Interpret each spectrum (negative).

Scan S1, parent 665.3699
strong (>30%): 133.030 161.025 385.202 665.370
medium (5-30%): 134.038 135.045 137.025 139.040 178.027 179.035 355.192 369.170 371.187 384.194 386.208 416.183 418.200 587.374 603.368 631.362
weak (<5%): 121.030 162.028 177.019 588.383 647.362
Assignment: Tentative composition C39H53O9-. Estimated probability 0.85. CE 27.5.
Annotated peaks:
  121.030 C7H5O2-
  133.030 C8H5O2-
  134.038 C8H6O2-•
  135.045 C8H7O2-
  137.025 C7H5O3-
  139.040 C7H7O3-
  161.025 C9H5O3-
  177.019 C9H5O4-
  178.027 C9H6O4-•
  179.035 C9H7O4-
  355.192 C22H27O4-
  369.170 C22H25O5-
  371.187 C22H27O5-
  385.202 C23H29O5-
  418.200 C23H30O7-•
  587.374 C38H51O5-
  603.368 C38H51O6-
  647.362 C39H51O8-
  665.370 C39H53O9- precursor

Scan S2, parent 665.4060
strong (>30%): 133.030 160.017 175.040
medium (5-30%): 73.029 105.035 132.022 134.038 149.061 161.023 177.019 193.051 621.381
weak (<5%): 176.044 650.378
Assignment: Likely formula C40H58O8 ([M-H]-, ion C40H57O8-). Estimated probability 0.97. CE 27.5.
Annotated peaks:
  73.029 C3H5O2-
  105.035 C7H5O-
  133.030 C8H5O2-
  134.038 C8H6O2-•
  149.061 C9H9O2-
  175.040 C10H7O3-
  177.019 C9H5O4-
  193.051 C10H9O4-
  621.381 C38H53O7-

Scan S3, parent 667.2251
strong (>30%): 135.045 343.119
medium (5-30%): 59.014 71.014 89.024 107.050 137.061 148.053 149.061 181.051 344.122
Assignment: Likely formula C31H40O16 ([M-H]-, ion C31H39O16-). Estimated probability 0.96. CE 27.5.
Annotated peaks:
  59.014 C2H3O2-
  71.014 C3H3O2-
  89.024 C3H5O3-
  107.050 C7H7O-
  135.045 C8H7O2-
  137.061 C8H9O2-
  149.061 C9H9O2-
  181.051 C9H9O4-
  343.119 C19H19O6-

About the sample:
Organism listed for the study: Callistemon rigidus
MS platform: Q Exactive
Data set: Reference metabolome of Callistemon rigidus, several tissues, redundant spectra removed
